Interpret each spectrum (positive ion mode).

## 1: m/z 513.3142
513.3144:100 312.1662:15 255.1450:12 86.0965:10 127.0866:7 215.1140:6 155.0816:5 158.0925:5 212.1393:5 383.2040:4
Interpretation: Likely formula C22H40N8O6 ([M+H]+, ion C22H41N8O6+). Class: Polypeptides. RT 31 s.
Peak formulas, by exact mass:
513.3144 = C22H41N8O6+ precursor
383.2040 = C16H27N6O5+ (C6H14N2O lost)
312.1662 = C13H22N5O4+
255.1450 = C11H19N4O3+
215.1140 = C8H15N4O3+
212.1393 = C10H18N3O2+
158.0925 = C6H12N3O2+
86.0965 = C5H12N+

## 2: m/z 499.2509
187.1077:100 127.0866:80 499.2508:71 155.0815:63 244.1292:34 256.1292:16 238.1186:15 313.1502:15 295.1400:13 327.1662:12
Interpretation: Likely formula C21H34N6O8 ([M+H]+, ion C21H35N6O8+). Class: Polypeptides. RT 33 s.
Structure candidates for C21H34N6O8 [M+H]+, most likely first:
CC(NC(=O)C1CCCN1C(=O)CNC(=O)C(NC(=O)C1CCCN1C(=O)CN)C(C)O)C(=O)O (in silico): 0.18
other: 0.82
Peak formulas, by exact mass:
499.2508 = C21H35N6O8+ precursor
327.1662 = C14H23N4O5+ (C7H12N2O3 lost)
313.1502 = C13H21N4O5+ (C8H14N2O3 lost)
256.1292 = C11H18N3O4+
244.1292 = C10H18N3O4+
238.1186 = C11H16N3O3+
187.1077 = C8H15N2O3+

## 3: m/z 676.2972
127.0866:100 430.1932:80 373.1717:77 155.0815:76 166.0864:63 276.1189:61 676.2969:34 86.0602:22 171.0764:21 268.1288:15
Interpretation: Likely formula C27H45N7O11S ([M+H]+, ion C27H46N7O11S+). Class: Polypeptides. RT 47 s.
Peak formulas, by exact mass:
676.2969 = C27H46N7O11S+ precursor
430.1932 = C17H28N5O8+
276.1189 = C10H18N3O6+
268.1288 = C12H18N3O4+
171.0764 = C7H11N2O3+
86.0602 = C4H8NO+

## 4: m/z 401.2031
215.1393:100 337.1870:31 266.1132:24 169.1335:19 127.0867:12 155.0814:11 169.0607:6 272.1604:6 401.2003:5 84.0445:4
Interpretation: Likely formula C17H28N4O7 ([M+H]+, ion C17H29N4O7+). Class: Polypeptides. RT 49 s.
Structure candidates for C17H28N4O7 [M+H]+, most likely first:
CC(C)C(NC(=O)C1CCCN1C(=O)CNC(=O)C(N)CCC(=O)O)C(=O)O (in silico): 0.22
other: 0.78
Peak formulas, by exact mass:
401.2003 = C17H29N4O7+ precursor
337.1870 = C16H25N4O4+ (CH2O2 + H2O lost)
272.1604 = C12H22N3O4+ (C5H7NO3 lost)
266.1132 = C12H16N3O4+ (C5H13NO3 lost)
215.1393 = C10H19N2O3+ (C7H10N2O4 lost)
169.1335 = C9H17N2O+
169.0607 = C7H9N2O3+
84.0445 = C4H6NO+

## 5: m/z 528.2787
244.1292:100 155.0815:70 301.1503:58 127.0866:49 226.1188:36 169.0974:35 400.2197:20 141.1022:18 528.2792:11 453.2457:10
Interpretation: Likely formula C22H37N7O8 ([M+H]+, ion C22H38N7O8+). RT 51 s.
Peak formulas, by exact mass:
528.2792 = C22H38N7O8+ precursor
453.2457 = C20H33N6O6+ (C2H5NO2 lost)
400.2197 = C17H30N5O6+ (C5H8N2O2 lost)
301.1503 = C12H21N4O5+
244.1292 = C10H18N3O4+
226.1188 = C10H16N3O3+
169.0974 = C8H13N2O2+
141.1022 = C7H13N2O+

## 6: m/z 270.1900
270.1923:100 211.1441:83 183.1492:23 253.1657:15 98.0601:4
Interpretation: Unknown. RT 55 s.

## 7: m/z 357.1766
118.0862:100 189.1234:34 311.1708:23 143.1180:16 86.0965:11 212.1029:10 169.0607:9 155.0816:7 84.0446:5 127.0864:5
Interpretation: Likely formula C15H24N4O6 ([M+H]+, ion C15H25N4O6+). RT 65 s.
Structure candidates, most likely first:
CC(NC(=O)CNC(=O)C1CCC(=O)N1)C(=O)NC(C(=O)O)C(C)C as [M+H]+ (in silico): 0.15
CC(NC(=O)CNC(=O)C(N)CCC(=O)O)C(=O)NC(C(=O)O)C(C)C as [M+H-H2O]+ (in silico): 0.03
other: 0.82
Peak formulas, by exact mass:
311.1708 = C14H23N4O4+ (CH2O2 lost)
212.1029 = C9H14N3O3+ (C6H11NO3 lost)
189.1234 = C8H17N2O3+ (C7H8N2O3 lost)
169.0607 = C7H9N2O3+ (C8H16N2O3 lost)
143.1180 = C7H15N2O+
118.0862 = C5H12NO2+
86.0965 = C5H12N+
84.0446 = C4H6NO+

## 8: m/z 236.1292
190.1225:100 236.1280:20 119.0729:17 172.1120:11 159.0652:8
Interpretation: Likely formula C13H17NO3 ([M+H]+, ion C13H18NO3+). Class: Carboxylic acids and derivatives. RT 65 s.
Structure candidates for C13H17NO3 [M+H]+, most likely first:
CC(=O)C(C)NC(Cc1ccccc1)C(=O)O (in silico): 0.19
other: 0.81
Peak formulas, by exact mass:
236.1280 = C13H18NO3+ precursor
190.1225 = C12H16NO+ (CH2O2 lost)
172.1120 = C12H14N+ (CH2O2 + H2O lost)
119.0729 = C8H9N+•

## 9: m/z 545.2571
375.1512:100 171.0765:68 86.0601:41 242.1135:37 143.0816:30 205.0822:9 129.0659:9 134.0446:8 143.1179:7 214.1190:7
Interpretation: Likely formula C22H36N6O10 ([M+H]+, ion C22H37N6O10+). Class: Carboxylic acids and derivatives. RT 69 s.
Peak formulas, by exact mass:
375.1512 = C14H23N4O8+ (C8H14N2O2 lost)
242.1135 = C10H16N3O4+
214.1190 = C9H16N3O3+
205.0822 = C7H13N2O5+
171.0765 = C7H11N2O3+
143.1179 = C7H15N2O+
143.0816 = C6H11N2O2+
134.0446 = C4H8NO4+
129.0659 = C5H9N2O2+
86.0601 = C4H8NO+

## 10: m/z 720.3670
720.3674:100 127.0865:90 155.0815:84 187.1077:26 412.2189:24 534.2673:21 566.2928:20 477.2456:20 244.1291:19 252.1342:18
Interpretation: Likely formula C32H49N9O10 ([M+H]+, ion C32H50N9O10+). Class: Polypeptides. RT 97 s.
Structure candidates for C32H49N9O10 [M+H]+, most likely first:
CC(NC(=O)C1CCCN1C(=O)CNC(=O)C(C)NC(=O)C1CCCN1C(=O)CNC(=O)C1CCCN1C(=O)C1CCCN1C(=O)CN)C(=O)O (in silico): 0.17
other: 0.83
Peak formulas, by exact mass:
720.3674 = C32H50N9O10+ precursor
566.2928 = C25H40N7O8+ (C7H10N2O2 lost)
534.2673 = C24H36N7O7+ (C8H14N2O3 lost)
252.1342 = C12H18N3O3+
244.1291 = C10H18N3O4+
187.1077 = C8H15N2O3+

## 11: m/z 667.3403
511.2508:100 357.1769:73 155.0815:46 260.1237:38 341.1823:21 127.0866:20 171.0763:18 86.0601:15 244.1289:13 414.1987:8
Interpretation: Likely formula C29H46N8O10 ([M+H]+, ion C29H47N8O10+). Class: Polypeptides. RT 106 s.
Structure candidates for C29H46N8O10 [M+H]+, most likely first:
CC(NC(=O)CNC(=O)C1CC(O)CN1C(=O)C1CCCN1C(=O)CNC(=O)C1CCCN1C(=O)C(NC(=O)CN)C(C)C)C(=O)O (in silico): 0.15
other: 0.85
Peak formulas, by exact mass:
511.2508 = C22H35N6O8+ (C7H12N2O2 lost)
414.1987 = C17H28N5O7+
260.1237 = C10H18N3O5+
244.1289 = C10H18N3O4+
171.0763 = C7H11N2O3+
86.0601 = C4H8NO+

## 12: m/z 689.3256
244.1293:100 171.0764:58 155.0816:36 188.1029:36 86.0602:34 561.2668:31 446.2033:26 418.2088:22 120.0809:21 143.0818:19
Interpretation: Likely formula C31H44N8O10 ([M+H]+, ion C31H45N8O10+). RT 127 s.
Peak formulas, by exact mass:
561.2668 = C26H37N6O8+ (C5H8N2O2 lost)
244.1293 = C10H18N3O4+
188.1029 = C7H14N3O3+
171.0764 = C7H11N2O3+
143.0818 = C6H11N2O2+
120.0809 = C8H10N+
86.0602 = C4H8NO+

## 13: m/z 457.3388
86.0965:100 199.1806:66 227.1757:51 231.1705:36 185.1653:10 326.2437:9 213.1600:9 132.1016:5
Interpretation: Likely formula C23H44N4O5 ([M+H]+, ion C23H45N4O5+). RT 171 s.
Peak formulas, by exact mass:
326.2437 = C17H32N3O3+ (C6H13NO2 lost)
231.1705 = C11H23N2O3+
227.1757 = C12H23N2O2+
213.1600 = C11H21N2O2+
199.1806 = C11H23N2O+
185.1653 = C10H21N2O+
132.1016 = C6H14NO2+
86.0965 = C5H12N+

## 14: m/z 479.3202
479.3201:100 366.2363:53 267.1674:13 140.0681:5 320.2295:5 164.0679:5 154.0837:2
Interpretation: Likely formula C23H44N4O5 ([M+Na]+, ion C23H44N4NaO5+). RT 171 s.
Peak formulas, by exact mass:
479.3201 = C23H44N4NaO5+ precursor
366.2363 = C17H33N3NaO4+ (C6H11NO lost)
320.2295 = C16H31N3NaO2+ (C7H13NO3 lost)
164.0679 = C7H11NNaO2+
154.0837 = C6H13NNaO2+
140.0681 = C5H11NNaO2+

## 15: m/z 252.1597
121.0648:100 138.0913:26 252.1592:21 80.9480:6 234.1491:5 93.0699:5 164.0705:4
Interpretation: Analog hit: 3-hydroxypentanoyl tyramine | CCC(O)CC(=O)NCCc1ccc(O)cc1 | [M+H]+ | delta +14.0157 | +CH2. So [M+H]+ of C14H21NO3. Suggests one more CH2 (methylated form or homolog). RT 185 s.
Peak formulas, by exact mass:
252.1592 = C14H22NO3+ precursor
234.1491 = C14H20NO2+ (H2O lost)
164.0705 = C9H10NO2+ (C5H12O lost)
138.0913 = C8H12NO+ (C6H10O2 lost)
121.0648 = C8H9O+ (C6H13NO2 lost)
93.0699 = C7H9+ (C7H13NO3 lost)

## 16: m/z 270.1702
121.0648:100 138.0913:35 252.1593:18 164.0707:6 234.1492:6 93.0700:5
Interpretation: Likely formula C14H23NO4 ([M+H]+, ion C14H24NO4+). RT 185 s.
Peak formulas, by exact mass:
252.1593 = C14H22NO3+ (H2O lost)
234.1492 = C14H20NO2+ (2 H2O lost)
138.0913 = C8H12NO+ (C6H12O3 lost)
121.0648 = C8H9O+ (C6H15NO3 lost)
93.0700 = C7H9+ (C7H15NO4 lost)

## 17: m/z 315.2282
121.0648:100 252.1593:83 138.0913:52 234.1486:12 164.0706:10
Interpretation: Ion C16H31N2O4+; neutral C16H30N2O4, RDBE 3; structure open. RT 186 s.
Peak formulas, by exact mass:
252.1593 = C14H22NO3+ (C2H9NO lost)
234.1486 = C14H20NO2+ (C2H11NO2 lost)
164.0706 = C9H10NO2+ (C7H21NO2 lost)
138.0913 = C8H12NO+ (C8H19NO3 lost)
121.0648 = C8H9O+ (C8H22N2O3 lost)

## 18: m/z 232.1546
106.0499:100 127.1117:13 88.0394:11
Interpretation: The ion is C11H22NO4+. Class: Carboxylic acids and derivatives. RT 192 s.
Peak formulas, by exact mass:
127.1117 = C8H15O+ (C3H7NO3 lost)
106.0499 = C3H8NO3+ (C8H14O lost)
88.0394 = C3H6NO2+ (C8H16O2 lost)

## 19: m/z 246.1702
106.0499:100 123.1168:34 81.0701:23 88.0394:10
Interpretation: The ion is C12H24NO4+. Class: Carboxylic acids and derivatives. RT 212 s.
Peak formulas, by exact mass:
123.1168 = C9H15+ (C3H9NO4 lost)
106.0499 = C3H8NO3+ (C9H16O lost)
88.0394 = C3H6NO2+ (C9H18O2 lost)
81.0701 = C6H9+ (C6H15NO4 lost)

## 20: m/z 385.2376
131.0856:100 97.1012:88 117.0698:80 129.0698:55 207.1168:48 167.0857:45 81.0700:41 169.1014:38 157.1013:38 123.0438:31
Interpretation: The ion is C24H33O4+. RT 262 s.
Peak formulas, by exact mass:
207.1168 = C16H15+ (C8H18O4 lost)
169.1014 = C13H13+
167.0857 = C13H11+
157.1013 = C12H13+
131.0856 = C10H11+
129.0698 = C10H9+
123.0438 = C7H7O2+
117.0698 = C9H9+
97.1012 = C7H13+
81.0700 = C6H9+

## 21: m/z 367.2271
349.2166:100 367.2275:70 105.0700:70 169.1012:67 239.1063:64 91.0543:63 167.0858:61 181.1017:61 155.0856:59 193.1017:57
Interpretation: The ion is C24H31O3+. RT 271 s.
Peak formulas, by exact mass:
367.2275 = C24H31O3+ precursor
349.2166 = C24H29O2+ (H2O lost)
239.1063 = C16H15O2+ (C8H16O lost)
193.1017 = C15H13+ (C9H18O3 lost)
181.1017 = C14H13+ (C10H18O3 lost)
169.1012 = C13H13+ (C11H18O3 lost)
167.0858 = C13H11+
105.0700 = C8H9+
91.0543 = C7H7+

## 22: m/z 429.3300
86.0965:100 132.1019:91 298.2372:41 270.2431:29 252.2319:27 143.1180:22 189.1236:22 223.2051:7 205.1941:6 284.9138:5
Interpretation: Likely formula C23H44N2O5 ([M+H]+, ion C23H45N2O5+). Class: Carboxylic acids and derivatives. RT 315 s.
Peak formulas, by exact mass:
298.2372 = C17H32NO3+ (C6H13NO2 lost)
270.2431 = C16H32NO2+ (C7H13NO3 lost)
252.2319 = C16H30NO+ (C7H15NO4 lost)
223.2051 = C15H27O+
189.1236 = C8H17N2O3+
143.1180 = C7H15N2O+
132.1019 = C6H14NO2+
86.0965 = C5H12N+

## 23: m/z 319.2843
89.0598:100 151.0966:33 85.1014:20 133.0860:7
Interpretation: The ion is C18H39O4+. Class: Organooxygen compounds. RT 329 s.
Peak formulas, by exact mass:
151.0966 = C6H15O4+ (C12H24 lost)
85.1014 = C6H13+

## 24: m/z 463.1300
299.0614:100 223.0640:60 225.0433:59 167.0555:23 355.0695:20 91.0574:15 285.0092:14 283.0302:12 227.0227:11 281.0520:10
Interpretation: The ion is C23H22F3N2O3S+. RT 332 s.
Peak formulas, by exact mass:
355.0695 = C19H10F3N2O2+ (C4H12OS lost)
299.0614 = C16H13NO3S+•
281.0520 = C16H7F2N2O+ (C7H15FO2S lost)
91.0574 = C4H11S+

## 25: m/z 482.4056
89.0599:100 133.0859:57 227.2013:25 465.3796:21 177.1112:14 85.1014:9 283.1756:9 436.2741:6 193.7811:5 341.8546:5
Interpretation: Likely formula C25H52O7 ([M+NH4]+, ion C25H56NO7+). Class: Organooxygen compounds. RT 336 s.
Structure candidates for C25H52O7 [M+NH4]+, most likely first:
CCCCCCCCCCCCCOCCOCCOCCOCCOCCOCCO: 0.30
CC(C)CCCCCCCCCCOCCOCCOCCOCCOCCOCCO: 0.09
other: 0.61
Peak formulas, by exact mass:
465.3796 = C25H53O7+ (NH3 lost)
283.1756 = C12H27O7+ (C13H29N lost)
227.2013 = C14H27O2+
85.1014 = C6H13+

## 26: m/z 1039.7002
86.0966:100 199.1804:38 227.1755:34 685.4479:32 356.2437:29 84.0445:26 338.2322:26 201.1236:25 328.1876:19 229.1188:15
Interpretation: [M+NH4]+ of C52H91N7O13: Surfactin B, CC(C)CCCCCCCCC1CC(=O)NC(CCC(=O)O)C(=O)NC(CC(C)C)C(=O)NC(CC(C)C)C(=O)NC(C(C)C)C(=O)NC(CC(=O)O)C(=O)NC(CC(C)C)C(=O)NC(CC(C)C)C(=O)O1, or an isomer much like it. Class: Peptidomimetics. RT 341 s.
Structure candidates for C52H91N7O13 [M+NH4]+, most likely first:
Surfactin B, CC(C)CCCCCCCCC1CC(=O)NC(CCC(=O)O)C(=O)NC(CC(C)C)C(=O)NC(CC(C)C)C(=O)NC(C(C)C)C(=O)NC(CC(=O)O)C(=O)NC(CC(C)C)C(=O)NC(CC(C)C)C(=O)O1: 0.17
Surfactin, CCCCCCCCCCCC1CC(=O)NC(CCC(=O)O)C(=O)NC(CC(C)C)C(=O)NC(CC(C)C)C(=O)NC(C(C)C)C(=O)NC(CC(=O)O)C(=O)NC(CC(C)C)C(=O)NC(CC(C)C)C(=O)O1: 0.09
CCC(C)C1NC(=O)C(CC(C)C)NC(=O)C(CC(=O)O)NC(=O)C(C(C)C)NC(=O)C(CC(C)C)NC(=O)C(CC(C)C)NC(=O)C(CCC(=O)O)NC(=O)CC(CCCCCCCCC(C)C)OC1=O: 0.06
CCC(C)CCCCCCCC1CC(=O)NC(CCC(=O)O)C(=O)NC(CC(C)C)C(=O)NC(CC(C)C)C(=O)NC(C(C)C)C(=O)NC(CC(=O)O)C(=O)NC(CC(C)C)C(=O)NC(CC(C)C)C(=O)O1: 0.04
other: 0.64
Peak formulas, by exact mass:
338.2322 = C19H32NO4+
227.1755 = C12H23N2O2+
201.1236 = C9H17N2O3+
199.1804 = C11H23N2O+
86.0966 = C5H12N+
84.0445 = C4H6NO+

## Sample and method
Organism: Bacillus
Acquired on: Q Exactive
Study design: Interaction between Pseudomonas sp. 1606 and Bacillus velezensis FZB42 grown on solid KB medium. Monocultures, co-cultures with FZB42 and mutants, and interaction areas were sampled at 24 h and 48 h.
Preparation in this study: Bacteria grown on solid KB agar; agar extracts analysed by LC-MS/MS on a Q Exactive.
Strain: FZB42
Time: 24 h
Title: Pseud Bac interaction
